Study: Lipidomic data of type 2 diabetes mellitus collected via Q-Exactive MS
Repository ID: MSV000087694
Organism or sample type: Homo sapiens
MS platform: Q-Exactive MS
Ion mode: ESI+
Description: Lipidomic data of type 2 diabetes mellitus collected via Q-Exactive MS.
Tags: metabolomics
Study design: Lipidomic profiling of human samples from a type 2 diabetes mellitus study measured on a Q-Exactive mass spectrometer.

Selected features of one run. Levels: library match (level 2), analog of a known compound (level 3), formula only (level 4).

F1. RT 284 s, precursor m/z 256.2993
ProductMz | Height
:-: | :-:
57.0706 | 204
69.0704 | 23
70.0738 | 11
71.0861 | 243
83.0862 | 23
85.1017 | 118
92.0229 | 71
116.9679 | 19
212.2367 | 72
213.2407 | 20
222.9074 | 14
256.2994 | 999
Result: Composition C17H38N+; not identified further. (p = 1.00).
Fragment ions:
256.2994 C17H38N+ precursor
212.2367 C14H30N+ (loss of C3H8)
85.1017 C6H13+
83.0862 C6H11+
71.0861 C5H11+
69.0704 C5H9+
57.0706 C4H9+

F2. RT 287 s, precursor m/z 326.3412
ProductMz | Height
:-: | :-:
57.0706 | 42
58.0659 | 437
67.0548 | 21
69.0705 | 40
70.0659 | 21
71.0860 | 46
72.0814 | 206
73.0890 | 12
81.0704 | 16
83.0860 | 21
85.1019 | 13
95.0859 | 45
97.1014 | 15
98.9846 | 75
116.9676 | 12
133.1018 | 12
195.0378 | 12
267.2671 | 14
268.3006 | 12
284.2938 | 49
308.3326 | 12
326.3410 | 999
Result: Composition C21H44NO+; not identified further. (p = 0.93).
Fragment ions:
326.3410 C21H44NO+ precursor
95.0859 C7H11+
83.0860 C6H11+
72.0814 C4H10N+
71.0860 C5H11+
70.0659 C4H8N+
69.0705 C5H9+
67.0548 C5H7+
58.0659 C3H8N+
57.0706 C4H9+

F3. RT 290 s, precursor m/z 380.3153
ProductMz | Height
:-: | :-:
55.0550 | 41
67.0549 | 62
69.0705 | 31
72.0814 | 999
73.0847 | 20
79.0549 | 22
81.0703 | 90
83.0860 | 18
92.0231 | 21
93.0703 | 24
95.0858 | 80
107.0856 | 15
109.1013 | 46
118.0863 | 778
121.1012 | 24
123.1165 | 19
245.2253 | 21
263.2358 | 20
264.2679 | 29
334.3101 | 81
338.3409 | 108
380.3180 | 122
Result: Likely formula C23H41NO3 ([M+H]+, ion C23H42NO3+). (p = 0.97).
Fragment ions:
380.3180 C23H42NO3+ precursor
334.3101 C22H40NO+ (loss of CH2O2)
118.0863 C5H12NO2+
109.1013 C8H13+
95.0858 C7H11+
81.0703 C6H9+
72.0814 C4H10N+
67.0549 C5H7+
55.0550 C4H7+

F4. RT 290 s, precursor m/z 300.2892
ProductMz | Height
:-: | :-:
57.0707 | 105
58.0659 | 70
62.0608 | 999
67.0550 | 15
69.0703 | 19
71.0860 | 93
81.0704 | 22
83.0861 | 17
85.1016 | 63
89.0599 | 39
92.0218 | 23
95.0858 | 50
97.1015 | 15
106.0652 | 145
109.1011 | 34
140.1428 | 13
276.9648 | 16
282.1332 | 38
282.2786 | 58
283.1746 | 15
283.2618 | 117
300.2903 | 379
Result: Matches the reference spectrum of Palmitoylethanolamide. Formula C18H37NO2, ion [M+H]+, structure C(CCCCCCCCCCCCCC)C(=O)NCCO. Shorthand NAE 16:0. Chain, branch and double-bond positions are not determined.
Fragment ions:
300.2903 C18H38NO2+ precursor
282.2786 C18H36NO+ (loss of H2O)
109.1011 C8H13+
97.1015 C7H13+
95.0858 C7H11+
85.1016 C6H13+
83.0861 C6H11+
81.0704 C6H9+
71.0860 C5H11+
69.0703 C5H9+
67.0550 C5H7+
62.0608 C2H8NO+
57.0707 C4H9+

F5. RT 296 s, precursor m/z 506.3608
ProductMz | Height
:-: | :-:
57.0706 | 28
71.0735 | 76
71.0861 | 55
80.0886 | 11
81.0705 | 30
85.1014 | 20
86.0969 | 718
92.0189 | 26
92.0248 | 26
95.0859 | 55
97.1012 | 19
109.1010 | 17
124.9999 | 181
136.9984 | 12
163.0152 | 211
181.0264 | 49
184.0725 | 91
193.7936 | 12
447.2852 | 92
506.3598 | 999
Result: Composition C26H53NO6P+; not identified further. Likely class: Glycerophospholipids. (p = 1.00).
Fragment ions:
506.3598 C26H53NO6P+ precursor
181.0264 C5H10O5P+
163.0152 C5H8O4P+
124.9999 C2H6O4P+
95.0859 C7H11+
86.0969 C5H12N+
81.0705 C6H9+
71.0861 C5H11+
